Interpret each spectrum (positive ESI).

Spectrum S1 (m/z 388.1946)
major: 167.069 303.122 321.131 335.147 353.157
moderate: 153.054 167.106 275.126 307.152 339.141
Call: Ion C18H30NO8+, likely [M+NH4]+ of C18H26O8; structure open. Estimated probability 0.96. Retention time: 339 s.
Peak formulas, by exact mass: 353.157 = C18H25O7+ loss of H2O + NH3 | 335.147 = C18H23O6+ loss of 2 H2O + NH3 | 321.131 = C17H21O6+ loss of CH9NO2 | 307.152 = C17H23O5+ loss of CH7NO3 | 303.122 = C17H19O5+ loss of CH11NO3 | 275.126 = C16H19O4+ loss of C2H11NO4 | 167.106 = C10H15O2+ | 167.069 = C9H11O3+ | 153.054 = C8H9O3+

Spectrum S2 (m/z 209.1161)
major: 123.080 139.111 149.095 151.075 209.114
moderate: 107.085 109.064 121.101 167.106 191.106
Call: No annotation. Retention time: 342 s.

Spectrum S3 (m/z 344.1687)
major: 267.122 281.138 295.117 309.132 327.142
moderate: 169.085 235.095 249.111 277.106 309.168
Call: Ion C16H26NO7+, likely [M+NH4]+ of C16H22O7; structure open. Estimated probability 0.92. Retention time: 343 s.
Peak formulas, by exact mass: 327.142 = C16H23O7+ loss of NH3 | 309.132 = C16H21O6+ loss of H2O + NH3 | 295.117 = C15H19O6+ loss of CH7NO | 281.138 = C15H21O5+ loss of CH5NO2 | 277.106 = C15H17O5+ loss of CH9NO2 | 267.122 = C14H19O5+ loss of C2H7NO2 | 249.111 = C14H17O4+ loss of C2H9NO3 | 235.095 = C13H15O4+ loss of C3H11NO3 | 169.085 = C9H13O3+ loss of C7H13NO4

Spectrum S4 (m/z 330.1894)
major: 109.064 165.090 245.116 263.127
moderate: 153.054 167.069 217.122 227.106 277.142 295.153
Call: Ion C16H28NO6+, likely [M+NH4]+ of C16H24O6; structure open. Estimated probability 0.99. Retention time: 343 s.
Peak formulas, by exact mass: 295.153 = C16H23O5+ loss of H2O + NH3 | 277.142 = C16H21O4+ loss of 2 H2O + NH3 | 263.127 = C15H19O4+ loss of CH9NO2 | 245.116 = C15H17O3+ loss of CH11NO3 | 227.106 = C15H15O2+ loss of CH13NO4 | 217.122 = C14H17O2+ loss of C2H11NO4 | 167.069 = C9H11O3+ loss of C7H17NO3 | 165.090 = C10H13O2+ loss of C6H15NO4 | 153.054 = C8H9O3+ loss of C8H19NO3 | 109.064 = C7H9O+

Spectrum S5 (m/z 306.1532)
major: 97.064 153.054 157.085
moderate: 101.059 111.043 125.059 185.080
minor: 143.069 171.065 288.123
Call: Ion C13H24NO7+, likely [M+NH4]+ of C13H20O7; structure open. Estimated probability 0.96. Retention time: 344 s.
Peak formulas, by exact mass: 185.080 = C9H13O4+ loss of C4H11NO3 | 171.065 = C8H11O4+ loss of C5H13NO3 | 157.085 = C8H13O3+ loss of C5H11NO4 | 153.054 = C8H9O3+ loss of C5H15NO4 | 143.069 = C7H11O3+ loss of C6H13NO4 | 125.059 = C7H9O2+ loss of C6H15NO5 | 111.043 = C6H7O2+ loss of C7H17NO5 | 101.059 = C5H9O2+ | 97.064 = C6H9O+

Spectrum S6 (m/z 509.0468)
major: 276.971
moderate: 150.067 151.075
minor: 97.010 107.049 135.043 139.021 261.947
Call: No confident match or formula. Retention time: 345 s.

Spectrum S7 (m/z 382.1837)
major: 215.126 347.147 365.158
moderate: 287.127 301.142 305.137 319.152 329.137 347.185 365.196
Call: Composition C19H28NO7+; not identified further. Estimated probability 1.00. Retention time: 347 s.
Peak formulas, by exact mass: 365.158 = C19H25O7+ loss of NH3 | 347.147 = C19H23O6+ loss of H2O + NH3 | 329.137 = C19H21O5+ loss of 2 H2O + NH3 | 319.152 = C18H23O5+ loss of CH5NO2 | 305.137 = C17H21O5+ loss of C2H7NO2 | 301.142 = C18H21O4+ loss of CH7NO3 | 287.127 = C17H19O4+ loss of C2H9NO3 | 215.126 = C11H19O4+ loss of C8H9NO3

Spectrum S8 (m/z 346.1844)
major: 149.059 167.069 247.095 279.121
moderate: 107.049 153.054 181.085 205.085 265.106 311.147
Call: Ion C16H28NO7+, likely [M+NH4]+ of C16H24O7; structure open. Estimated probability 0.97. Retention time: 349 s.
Peak formulas, by exact mass: 311.147 = C16H23O6+ loss of H2O + NH3 | 279.121 = C15H19O5+ loss of CH9NO2 | 265.106 = C14H17O5+ loss of C2H11NO2 | 247.095 = C14H15O4+ loss of C2H13NO3 | 181.085 = C10H13O3+ loss of C6H15NO4 | 167.069 = C9H11O3+ loss of C7H17NO4 | 153.054 = C8H9O3+ loss of C8H19NO4 | 149.059 = C9H9O2+ loss of C7H19NO5 | 107.049 = C7H7O+

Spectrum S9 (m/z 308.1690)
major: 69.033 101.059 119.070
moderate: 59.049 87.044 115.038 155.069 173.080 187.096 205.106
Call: Ion C13H26NO7+, likely [M+NH4]+ of C13H22O7; structure open. Class: Carboxylic acids and derivatives. Estimated probability 0.97. Retention time: 349 s.
Candidates for C13H22O7 [M+NH4]+, with the chance of each: 0.46 COC(=O)CC(C)OC(=O)CC(C)OC(=O)CC(C)O | 0.54 other
Peak formulas, by exact mass: 205.106 = C9H17O5+ loss of C4H9NO2 | 187.096 = C9H15O4+ loss of C4H11NO3 | 173.080 = C8H13O4+ loss of C5H13NO3 | 155.069 = C8H11O3+ loss of C5H15NO4 | 119.070 = C5H11O3+ loss of C8H15NO4 | 115.038 = C5H7O3+ loss of C8H19NO4 | 101.059 = C5H9O2+ | 87.044 = C4H7O2+ | 69.033 = C4H5O+ | 59.049 = C3H7O+

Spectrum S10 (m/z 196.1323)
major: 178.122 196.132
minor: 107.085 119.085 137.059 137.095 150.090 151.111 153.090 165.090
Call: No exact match. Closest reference: Metaraminol, CC(N)C(O)c1cccc(O)c1 ([M+H]+ 168.1019), shifted by +28.0313 (+C2H4). Likely C11H17NO2, observed as [M+H]+. The formula is firmer than the structure. Retention time: 350 s.
Peak formulas, by exact mass: 196.132 = C11H18NO2+ precursor | 178.122 = C11H16NO+ loss of H2O | 151.111 = C10H15O+ loss of CH3NO | 150.090 = C9H12NO+ loss of C2H6O | 137.095 = C9H13O+ loss of C2H5NO | 107.085 = C8H11+ loss of C3H7NO2

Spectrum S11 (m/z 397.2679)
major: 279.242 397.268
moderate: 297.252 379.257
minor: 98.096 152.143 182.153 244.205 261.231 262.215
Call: Tentative composition C21H37N2O5+. Estimated probability 0.57. Retention time: 351 s.
Peak formulas, by exact mass: 397.268 = C21H37N2O5+ precursor | 379.257 = C21H35N2O4+ loss of H2O | 297.252 = C17H33N2O2+ loss of C4H4O3 | 279.242 = C17H31N2O+ loss of C4H6O4 | 262.215 = C17H28NO+ loss of C4H9NO4 | 261.231 = C17H29N2+ loss of C4H8O5 | 244.205 = C17H26N+ loss of C4H11NO5 | 182.153 = C11H20NO+ | 98.096 = C6H12N+

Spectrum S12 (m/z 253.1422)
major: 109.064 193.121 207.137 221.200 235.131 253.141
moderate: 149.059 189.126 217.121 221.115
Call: Unknown. Retention time: 352 s.

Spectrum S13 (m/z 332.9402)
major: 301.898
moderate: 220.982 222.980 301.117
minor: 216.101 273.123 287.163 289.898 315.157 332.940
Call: Unassigned. Retention time: 353 s.

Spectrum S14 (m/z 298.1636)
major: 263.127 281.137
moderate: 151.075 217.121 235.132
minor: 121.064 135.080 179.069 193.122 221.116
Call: Ion C15H24NO5+, likely [M+NH4]+ of C15H20O5; structure open. Estimated probability 0.99. Retention time: 354 s.
Peak formulas, by exact mass: 281.137 = C15H21O5+ loss of NH3 | 263.127 = C15H19O4+ loss of H2O + NH3 | 235.132 = C14H19O3+ loss of CH5NO2 | 217.121 = C14H17O2+ loss of CH7NO3 | 193.122 = C12H17O2+ loss of C3H7NO3 | 179.069 = C10H11O3+ loss of C5H13NO2 | 151.075 = C9H11O2+ loss of C6H13NO3 | 135.080 = C9H11O+ loss of C6H13NO4

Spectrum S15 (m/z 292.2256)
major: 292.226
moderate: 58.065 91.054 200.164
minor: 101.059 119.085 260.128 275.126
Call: Ion C18H30NO2+, likely [M]+ of C18H30NO2; structure open. Class: Benzene and substituted derivatives. Estimated probability 0.92. Retention time: 354 s.
Candidates for C18H30NO2 [M]+, with the chance of each: 0.13 C[N+](C)(CCCCCCCCC(=O)O)Cc1ccccc1 (in silico) | 0.87 other
Peak formulas, by exact mass: 292.226 = C18H30NO2+ precursor | 200.164 = C11H22NO2+ loss of C7H8 | 91.054 = C7H7+ | 58.065 = C3H8N+

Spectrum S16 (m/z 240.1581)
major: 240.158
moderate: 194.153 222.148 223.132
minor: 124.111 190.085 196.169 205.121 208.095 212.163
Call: Composition C13H22NO3+; not identified further. Estimated probability 1.00. Retention time: 355 s.
Peak formulas, by exact mass: 240.158 = C13H22NO3+ precursor | 223.132 = C13H19O3+ loss of NH3 | 222.148 = C13H20NO2+ loss of H2O | 212.163 = C12H22NO2+ loss of CO | 205.121 = C13H17O2+ loss of H2O + NH3 | 196.169 = C12H22NO+ loss of CO2 | 194.153 = C12H20NO+ loss of CH2O2 | 124.111 = C8H14N+ loss of C5H8O3

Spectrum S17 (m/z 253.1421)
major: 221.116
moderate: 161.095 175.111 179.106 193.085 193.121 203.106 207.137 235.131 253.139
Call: Level 3: related to the [M+H]+ ion of Methyl jasmonate, CCC=CCC1C(=O)CCC1CC(=O)OC, with +CO (+27.9949 Da). That gives C14H20O4 ([M+H]+). The formula is firmer than the structure. Retention time: 361 s.
Peak formulas, by exact mass: 253.139 = C14H21O4+ precursor | 235.131 = C14H19O3+ loss of H2O | 221.116 = C13H17O3+ loss of CH4O | 207.137 = C13H19O2+ loss of CH2O2 | 203.106 = C13H15O2+ loss of CH6O2 | 193.121 = C12H17O2+ loss of C2H4O2 | 193.085 = C11H13O3+ loss of C3H8O | 179.106 = C11H15O2+ loss of C3H6O2 | 175.111 = C12H15O+ loss of C2H6O3 | 161.095 = C11H13O+ loss of C3H8O3

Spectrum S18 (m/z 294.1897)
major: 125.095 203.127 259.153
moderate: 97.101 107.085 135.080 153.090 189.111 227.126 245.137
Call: Ion C13H28NO6+, likely [M+NH4]+ of C13H24O6; structure open. Estimated probability 0.99. Retention time: 362 s.
Candidates for C13H24O6 [M+NH4]+, with the chance of each: 0.09 9-O-(2,3-dihydroxypropyl) 1-O-methyl nonanedioate, COC(=O)CCCCCCCC(=O)OCC(O)CO (in silico) | 0.03 COC(=O)CCCCCCCC(=O)OC(CO)CO (in silico) | 0.88 other
Peak formulas, by exact mass: 259.153 = C13H23O5+ loss of H2O + NH3 | 245.137 = C12H21O5+ loss of CH7NO | 227.126 = C12H19O4+ loss of CH9NO2 | 203.127 = C10H19O4+ loss of C3H9NO2 | 189.111 = C9H17O4+ loss of C4H11NO2 | 153.090 = C9H13O2+ loss of C4H15NO4 | 135.080 = C9H11O+ loss of C4H17NO5 | 125.095 = C8H13O+ loss of C5H15NO5 | 107.085 = C8H11+ loss of C5H17NO6 | 97.101 = C7H13+ loss of C6H15NO6

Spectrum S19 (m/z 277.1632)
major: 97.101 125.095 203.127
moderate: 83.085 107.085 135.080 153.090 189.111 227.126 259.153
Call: Ion C13H25O6+, likely [M+H]+ of C13H24O6; structure open. Estimated probability 1.00. Retention time: 362 s.
Candidates for C13H24O6 [M+H]+, with the chance of each: 0.14 9-O-(2,3-dihydroxypropyl) 1-O-methyl nonanedioate, COC(=O)CCCCCCCC(=O)OCC(O)CO (in silico) | 0.86 other
Peak formulas, by exact mass: 259.153 = C13H23O5+ loss of H2O | 227.126 = C12H19O4+ loss of CH6O2 | 203.127 = C10H19O4+ loss of C3H6O2 | 189.111 = C9H17O4+ loss of C4H8O2 | 135.080 = C9H11O+ loss of C4H14O5 | 125.095 = C8H13O+ loss of C5H12O5 | 107.085 = C8H11+ loss of C5H14O6 | 97.101 = C7H13+ loss of C6H12O6 | 83.085 = C6H11+ loss of C7H14O6

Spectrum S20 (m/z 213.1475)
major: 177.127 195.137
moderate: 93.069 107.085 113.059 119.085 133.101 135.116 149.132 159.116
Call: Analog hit: Loliolide | CC1(C)CC(O)CC2(C)OC(=O)C=C12 | [M+H]+ | delta +16.0313 | +CH4. Ion C12H21O3+, neutral C12H20O3. The formula is firmer than the structure. Retention time: 366 s.
Peak formulas, by exact mass: 195.137 = C12H19O2+ loss of H2O | 177.127 = C12H17O+ loss of 2 H2O | 159.116 = C12H15+ loss of 3 H2O | 149.132 = C11H17+ loss of CH2O2 + H2O | 135.116 = C10H15+ loss of C2H6O3 | 133.101 = C10H13+ loss of C2H8O3 | 119.085 = C9H11+ loss of C3H10O3 | 113.059 = C6H9O2+ loss of C6H12O | 107.085 = C8H11+ loss of C4H10O3 | 93.069 = C7H9+ loss of C5H12O3

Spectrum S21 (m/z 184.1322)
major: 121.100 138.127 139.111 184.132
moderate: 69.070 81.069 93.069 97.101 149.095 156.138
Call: Level 3: related to the [M+H-H2O]+ ion of Sebacic acid, O=C(O)CCCCCCCCC(=O)O, with +HN -O (-0.9840 Da). Ion formula C10H18NO2+. The formula is firmer than the structure. Retention time: 368 s.
Peak formulas, by exact mass: 184.132 = C10H18NO2+ precursor | 156.138 = C9H18NO+ loss of CO | 149.095 = C10H13O+ loss of H2O + NH3 | 139.111 = C9H15O+ loss of CH3NO | 138.127 = C9H16N+ loss of CH2O2 | 121.100 = C9H13+ loss of CH5NO2 | 97.101 = C7H13+ loss of C3H5NO2 | 93.069 = C7H9+ loss of C3H9NO2 | 81.069 = C6H9+ loss of C4H9NO2 | 69.070 = C5H9+ loss of C5H9NO2

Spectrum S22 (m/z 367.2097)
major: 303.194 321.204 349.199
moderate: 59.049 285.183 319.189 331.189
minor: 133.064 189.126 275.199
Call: Composition C20H31O6+; not identified further. Estimated probability 1.00. Retention time: 373 s.
Peak formulas, by exact mass: 349.199 = C20H29O5+ loss of H2O | 331.189 = C20H27O4+ loss of 2 H2O | 321.204 = C19H29O4+ loss of CH2O2 | 319.189 = C19H27O4+ loss of CH4O2 | 303.194 = C19H27O3+ loss of CH2O2 + H2O | 285.183 = C19H25O2+ loss of CH6O4 | 275.199 = C18H27O2+ loss of C2H4O4 | 189.126 = C13H17O+ loss of C7H14O5 | 133.064 = C9H9O+ | 59.049 = C3H7O+

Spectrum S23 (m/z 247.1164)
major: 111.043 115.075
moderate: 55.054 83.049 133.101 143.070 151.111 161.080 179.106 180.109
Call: Ion C11H19O6+, likely [M+H]+ of C11H18O6; structure open. Estimated probability 0.97. Retention time: 373 s.
Peak formulas, by exact mass: 161.080 = C7H13O4+ loss of C4H6O2 | 151.111 = C10H15O+ loss of CH4O5 | 143.070 = C7H11O3+ loss of C4H8O3 | 133.101 = C10H13+ loss of CH6O6 | 115.075 = C6H11O2+ loss of C5H8O4 | 111.043 = C6H7O2+ loss of C5H12O4 | 83.049 = C5H7O+ loss of C6H12O5 | 55.054 = C4H7+ loss of C7H12O6

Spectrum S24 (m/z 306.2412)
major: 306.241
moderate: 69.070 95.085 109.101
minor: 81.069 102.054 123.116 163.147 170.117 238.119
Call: Composition C19H32NO2+; not identified further. Estimated probability 0.98. Retention time: 373 s.
Peak formulas, by exact mass: 306.241 = C19H32NO2+ precursor | 170.117 = C9H16NO2+ loss of C10H16 | 163.147 = C12H19+ loss of C7H13NO2 | 123.116 = C9H15+ loss of C10H17NO2 | 109.101 = C8H13+ loss of C11H19NO2 | 102.054 = C4H8NO2+ | 95.085 = C7H11+ | 81.069 = C6H9+ | 69.070 = C5H9+

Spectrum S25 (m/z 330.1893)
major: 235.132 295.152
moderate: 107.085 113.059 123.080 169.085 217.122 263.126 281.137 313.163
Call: Ion C16H28NO6+, likely [M+NH4]+ of C16H24O6; structure open. Estimated probability 0.94. Retention time: 374 s.
Peak formulas, by exact mass: 313.163 = C16H25O6+ loss of NH3 | 295.152 = C16H23O5+ loss of H2O + NH3 | 281.137 = C15H21O5+ loss of CH7NO | 263.126 = C15H19O4+ loss of CH9NO2 | 235.132 = C14H19O3+ loss of C2H9NO3 | 217.122 = C14H17O2+ loss of C2H11NO4 | 169.085 = C9H13O3+ loss of C7H15NO3 | 123.080 = C8H11O+ | 113.059 = C6H9O2+ | 107.085 = C8H11+

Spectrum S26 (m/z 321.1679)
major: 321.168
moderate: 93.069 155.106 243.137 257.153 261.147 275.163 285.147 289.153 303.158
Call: Composition C18H25O5+; not identified further. Estimated probability 0.98. Retention time: 375 s.
Peak formulas, by exact mass: 321.168 = C18H25O5+ precursor | 303.158 = C18H23O4+ loss of H2O | 285.147 = C18H21O3+ loss of 2 H2O | 275.163 = C17H23O3+ loss of CH2O2 | 261.147 = C16H21O3+ loss of C2H4O2 | 257.153 = C17H21O2+ loss of CH2O2 + H2O | 243.137 = C16H19O2+ loss of C2H6O3 | 155.106 = C9H15O2+ loss of C9H10O3 | 93.069 = C7H9+

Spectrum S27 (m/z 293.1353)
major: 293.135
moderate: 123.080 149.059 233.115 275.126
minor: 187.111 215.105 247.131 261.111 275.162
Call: Composition C14H22NaO5+; not identified further. Another ion of the same compound would help confirm this. Estimated probability 0.90. Retention time: 377 s.
Peak formulas, by exact mass: 293.135 = C14H22NaO5+ precursor | 233.115 = C14H17O3+ loss of H5NaO2 | 215.105 = C14H15O2+ loss of H7NaO3 | 187.111 = C13H15O+ loss of CH7NaO4 | 149.059 = C9H9O2+ loss of C5H13NaO3 | 123.080 = C8H11O+ loss of C6H11NaO4

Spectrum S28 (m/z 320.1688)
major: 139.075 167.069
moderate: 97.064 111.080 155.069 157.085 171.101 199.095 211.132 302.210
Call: Ion C14H26NO7+, likely [M+NH4]+ of C14H22O7; structure open. Estimated probability 0.99. Retention time: 382 s.
Peak formulas, by exact mass: 211.132 = C12H19O3+ loss of C2H7NO4 | 199.095 = C10H15O4+ loss of C4H11NO3 | 171.101 = C9H15O3+ loss of C5H11NO4 | 167.069 = C9H11O3+ loss of C5H15NO4 | 157.085 = C8H13O3+ loss of C6H13NO4 | 155.069 = C8H11O3+ loss of C6H15NO4 | 139.075 = C8H11O2+ loss of C6H15NO5 | 111.080 = C7H11O+ | 97.064 = C6H9O+

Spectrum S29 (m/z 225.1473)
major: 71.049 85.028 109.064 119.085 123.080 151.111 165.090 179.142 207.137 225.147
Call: Level 3: related to the [M+H-H2O]+ ion of 3-[4-methyl-1-(2-methylpropanoyl)-3-oxocyclohexyl]butanoic acid, CC(C)C(=O)C1(C(C)CC(=O)O)CCC(C)C(=O)C1, with -C2H2 (-26.0157 Da). That gives C13H21O3+. The scaffold is a hypothesis. Retention time: 382 s.
Peak formulas, by exact mass: 225.147 = C13H21O3+ precursor | 207.137 = C13H19O2+ loss of H2O | 179.142 = C12H19O+ loss of CH2O2 | 165.090 = C10H13O2+ loss of C3H8O | 151.111 = C10H15O+ loss of C3H6O2 | 123.080 = C8H11O+ loss of C5H10O2 | 119.085 = C9H11+ loss of C4H10O3 | 109.064 = C7H9O+ loss of C6H12O2 | 71.049 = C4H7O+ loss of C9H14O2

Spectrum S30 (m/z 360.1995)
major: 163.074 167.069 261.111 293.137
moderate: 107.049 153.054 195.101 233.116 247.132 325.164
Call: Ion C17H30NO7+, likely [M+NH4]+ of C17H26O7; structure open. Estimated probability 0.97. Retention time: 383 s.
Peak formulas, by exact mass: 293.137 = C16H21O5+ loss of CH9NO2 | 261.111 = C15H17O4+ loss of C2H13NO3 | 247.132 = C15H19O3+ loss of C2H11NO4 | 233.116 = C14H17O3+ loss of C3H13NO4 | 195.101 = C11H15O3+ loss of C6H15NO4 | 167.069 = C9H11O3+ loss of C8H19NO4 | 163.074 = C10H11O2+ loss of C7H19NO5 | 153.054 = C8H9O3+ | 107.049 = C7H7O+

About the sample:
Source given for the study: environmental samples
Method: laboratory 30
Extract: PPL solid-phase extraction
Material: algae extract 45% in marine DOM
Data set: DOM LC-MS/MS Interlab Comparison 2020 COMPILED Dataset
